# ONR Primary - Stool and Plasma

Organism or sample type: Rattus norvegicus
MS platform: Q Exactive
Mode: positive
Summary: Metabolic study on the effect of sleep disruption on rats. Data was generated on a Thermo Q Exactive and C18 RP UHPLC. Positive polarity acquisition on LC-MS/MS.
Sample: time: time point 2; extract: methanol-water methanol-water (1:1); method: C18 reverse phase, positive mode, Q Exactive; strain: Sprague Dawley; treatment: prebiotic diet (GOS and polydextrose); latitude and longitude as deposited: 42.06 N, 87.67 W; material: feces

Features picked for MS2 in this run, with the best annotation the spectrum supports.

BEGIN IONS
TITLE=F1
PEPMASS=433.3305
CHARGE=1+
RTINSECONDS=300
81.0704 370 C6H9+
95.0860 598 C7H11+
109.1014 388 C8H13+
121.1018 198 C9H13+
147.1167 222 C11H15+
157.1012 173 C12H13+
175.1118 380 C12H15O+
397.3101 274 C27H41O2+ (2 H2O lost)
415.3202 999 C27H43O3+ (H2O lost)
433.3314 699 C27H45O4+ (precursor)
END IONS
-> Ion formula C27H45O4+; adduct and structure open. Class: Steroids and steroid derivatives. Estimated probability 1.00.

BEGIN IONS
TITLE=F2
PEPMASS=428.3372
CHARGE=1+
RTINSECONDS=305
81.0704 50 C6H9+
84.0814 229 C5H10N+
95.0859 63 C7H11+
101.0602 62 C5H9O2+
107.0858 44 C8H11+
112.0761 301 C6H10NO+
130.0864 999 C6H12NO2+
149.0965 53 C10H13O+
161.1326 41 C12H17+
428.3366 84 C24H46NO5+ (precursor)
END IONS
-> Formula only (level 4): ion C24H46NO5+; adduct uncertain.

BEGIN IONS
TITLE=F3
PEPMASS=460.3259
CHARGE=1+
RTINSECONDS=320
75.0270 185
209.1318 185
262.2521 160
280.2637 144 C18H34NO+ (C6H12O6 lost)
394.2968 407 C23H40NO4+ (CH6O3 lost)
406.2937 313
424.3058 999 C24H42NO5+ (2 H2O lost)
425.3084 147
442.3176 454 C24H44NO6+ (H2O lost)
460.3261 225 C24H46NO7+ (precursor)
END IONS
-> Ion formula C24H46NO7+; adduct and structure open. Estimated probability 0.96.

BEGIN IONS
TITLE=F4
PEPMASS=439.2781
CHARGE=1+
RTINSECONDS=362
107.0862 110 C8H11+
109.1013 102 C8H13+
121.1017 80 C9H13+
128.0321 212 C3H7NNaO3+
135.1167 81 C10H15+
352.2442 180
389.1629 142
407.1748 137
421.2663 106
439.2762 999 C21H40N2NaO6+ (precursor)
END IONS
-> Likely formula C21H40N2O6 ([M+Na]+, ion C21H40N2NaO6+). Estimated probability 0.92.
Structure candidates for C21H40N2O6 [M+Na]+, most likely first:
  CCCCCCCCCCCCCC(O)CC(=O)NCC(=O)NC(CO)C(=O)O (in silico): 9%
  CC(C)CCCCCCCCCCC(O)CC(=O)NCC(=O)NC(CO)C(=O)O (in silico): 7%
  none of these: 84%

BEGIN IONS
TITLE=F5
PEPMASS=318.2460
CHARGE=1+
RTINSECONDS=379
70.0659 539 C4H8N+
71.0499 210 C4H7O+
90.0378 297 C3H8NS+
101.0424 524 C5H9S+
118.0687 834 C5H12NS+
119.0529 194 C5H11OS+ (C12H25NO lost)
136.0791 999 C5H14NOS+ (C12H22O lost)
270.2427 659 C16H32NO2+ (CH4S lost)
300.2353 588 C17H34NOS+ (H2O lost)
318.2452 142 C17H36NO2S+ (precursor)
END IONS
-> Likely formula C17H35NO2S ([M+H]+, ion C17H36NO2S+). Estimated probability 1.00.
Structure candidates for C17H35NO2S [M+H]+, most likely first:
  N-(1-hydroxy-4-methylsulfanylbutan-2-yl)dodecanamide, CCCCCCCCCCCC(=O)NC(CO)CCSC: 23%
  none of these: 77%

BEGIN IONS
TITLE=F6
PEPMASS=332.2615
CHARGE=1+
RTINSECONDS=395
70.0658 477 C4H8N+
71.0497 212 C4H7O+
90.0379 245 C3H8NS+
101.0424 479 C5H9S+
118.0687 751 C5H12NS+
119.0528 166 C5H11OS+
119.0857 759 C9H11+
136.0790 999 C5H14NOS+ (C13H24O lost)
284.2582 682 C17H34NO2+ (CH4S lost)
314.2509 702 C18H36NOS+ (H2O lost)
END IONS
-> Likely formula C18H37NO2S ([M+H]+, ion C18H38NO2S+). Estimated probability 0.98.

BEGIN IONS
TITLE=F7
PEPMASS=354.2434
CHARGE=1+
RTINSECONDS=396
63.0210 26
81.0704 39 C6H9+
90.9574 31
97.1015 35 C7H13+
122.0730 33 C8H10O+•
221.0405 32
276.7392 34
306.9524 36
354.2430 999 C18H37NNaO2S+ (precursor)
END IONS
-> Likely formula C18H37NO2S ([M+Na]+, ion C18H37NNaO2S+). Another ion of the same compound would help confirm this. Estimated probability 0.92.

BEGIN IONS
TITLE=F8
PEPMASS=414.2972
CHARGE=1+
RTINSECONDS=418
81.0704 78 C6H9+
95.0861 136 C7H11+
107.0858 76 C8H11+
109.1014 105 C8H13+
119.0861 73 C9H11+
135.1166 88 C10H15+
149.1325 67 C11H17+
175.1474 54
345.2372 57
414.2977 999 C24H41NNaO3+ (precursor)
END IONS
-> Likely formula C24H41NO3 ([M+Na]+, ion C24H41NNaO3+). Another ion of the same compound would help confirm this. Estimated probability 0.92.

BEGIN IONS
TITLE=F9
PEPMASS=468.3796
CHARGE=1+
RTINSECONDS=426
70.0658 999 C4H8N+
71.0691 24
89.0600 24
308.2943 118 C20H38NO+ (C6H12N2O3 lost)
336.2900 147 C21H38NO2+ (C5H12N2O2 lost)
437.9167 24
450.3712 26
END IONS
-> Ion formula C26H50N3O4+; adduct and structure open. Estimated probability 0.93.
